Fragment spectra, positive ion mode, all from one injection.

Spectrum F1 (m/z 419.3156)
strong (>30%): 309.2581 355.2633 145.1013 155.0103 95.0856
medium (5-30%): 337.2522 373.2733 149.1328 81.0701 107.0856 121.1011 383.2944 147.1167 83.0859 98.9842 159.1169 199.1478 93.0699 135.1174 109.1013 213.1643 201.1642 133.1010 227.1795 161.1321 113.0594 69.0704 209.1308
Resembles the [M+H]+ spectrum of methyl (3alpha)-3-hydroxy-12-oxocholan-24-oate (COC(=O)CCC(C)C1CCC2C3CCC4CC(O)CCC4(C)C3CC(=O)C12C, m/z 405.2999); the precursor differs by +CH2. That gives C26H42O4 ([M+H]+). Likely change: one more CH2 (methylated form or homolog). The link is tentative. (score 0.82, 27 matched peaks). Elutes at 408 s.
Peak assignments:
  383.2944 C26H39O2+ (2 H2O lost)
  373.2733 C24H37O3+ (C2H6O lost)
  355.2633 C24H35O2+ (C2H8O2 lost)
  337.2522 C24H33O+ (C2H10O3 lost)
  309.2581 C23H33+
  227.1795 C17H23+
  213.1643 C16H21+
  201.1642 C15H21+
  199.1478 C15H19+
  161.1321 C12H17+
  159.1169 C12H15+
  149.1328 C11H17+
  147.1167 C11H15+
  145.1013 C11H13+
  135.1174 C10H15+
  133.1010 C10H13+
  113.0594 C6H9O2+
  109.1013 C8H13+
  107.0856 C8H11+
  95.0856 C7H11+
  93.0699 C7H9+
  81.0701 C6H9+

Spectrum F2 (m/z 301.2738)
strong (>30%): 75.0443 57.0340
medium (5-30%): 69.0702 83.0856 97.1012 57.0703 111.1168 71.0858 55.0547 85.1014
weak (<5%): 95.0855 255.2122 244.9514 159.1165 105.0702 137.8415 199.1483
Likely formula C18H36O3 ([M+H]+, ion C18H37O3+). Elutes at 391 s.
Peak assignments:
  111.1168 C8H15+
  97.1012 C7H13+
  85.1014 C6H13+
  83.0856 C6H11+
  75.0443 C3H7O2+
  71.0858 C5H11+
  69.0702 C5H9+
  57.0703 C4H9+
  57.0340 C3H5O+
  55.0547 C4H7+

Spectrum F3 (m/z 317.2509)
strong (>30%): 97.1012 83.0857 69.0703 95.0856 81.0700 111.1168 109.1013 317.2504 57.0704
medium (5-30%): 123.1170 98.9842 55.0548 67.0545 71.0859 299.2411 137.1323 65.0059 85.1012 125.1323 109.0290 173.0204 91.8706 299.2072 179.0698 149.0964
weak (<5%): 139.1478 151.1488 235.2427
Ion formula probably C18H37O2S+. Elutes at 374 s.
Possible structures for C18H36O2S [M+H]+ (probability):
  17-methylsulfinylheptadecan-2-one, CC(=O)CCCCCCCCCCCCCCCS(C)=O: 0.15
  none of these: 0.85
Peak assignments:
  317.2504 C18H37O2S+ (precursor)
  299.2411 C18H35OS+ (H2O lost)
  235.2427 C17H31+ (CH6O2S lost)
  151.1488 C11H19+
  139.1478 C10H19+
  137.1323 C10H17+
  125.1323 C9H17+
  123.1170 C9H15+
  111.1168 C8H15+
  109.1013 C8H13+
  97.1012 C7H13+
  95.0856 C7H11+
  85.1012 C6H13+
  83.0857 C6H11+
  81.0700 C6H9+
  71.0859 C5H11+
  69.0703 C5H9+
  67.0545 C5H7+
  65.0059 CH5OS+
  57.0704 C4H9+
  55.0548 C4H7+

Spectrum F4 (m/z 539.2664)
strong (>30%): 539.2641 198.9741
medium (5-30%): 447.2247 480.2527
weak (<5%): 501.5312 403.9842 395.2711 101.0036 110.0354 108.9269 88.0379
Unknown. Elutes at 413 s.

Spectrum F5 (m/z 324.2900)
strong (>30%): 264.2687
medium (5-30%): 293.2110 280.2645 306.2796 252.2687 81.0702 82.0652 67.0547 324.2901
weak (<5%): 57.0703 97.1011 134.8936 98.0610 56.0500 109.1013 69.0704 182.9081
Ion formula C20H38NO2+; adduct and structure open. Class: Sphingolipids. Elutes at 413 s.
Peak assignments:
  324.2901 C20H38NO2+ (precursor)
  306.2796 C20H36NO+ (H2O lost)
  280.2645 C18H34NO+ (C2H4O lost)
  264.2687 C18H34N+ (C2H4O2 lost)
  252.2687 C17H34N+ (C3H4O2 lost)
  109.1013 C8H13+
  98.0610 C5H8NO+
  97.1011 C7H13+
  82.0652 C5H8N+
  81.0702 C6H9+
  67.0547 C5H7+
  57.0703 C4H9+
  56.0500 C3H6N+

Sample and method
Source given for the study: environmental samples
Instrument: Q Exactive
Preparation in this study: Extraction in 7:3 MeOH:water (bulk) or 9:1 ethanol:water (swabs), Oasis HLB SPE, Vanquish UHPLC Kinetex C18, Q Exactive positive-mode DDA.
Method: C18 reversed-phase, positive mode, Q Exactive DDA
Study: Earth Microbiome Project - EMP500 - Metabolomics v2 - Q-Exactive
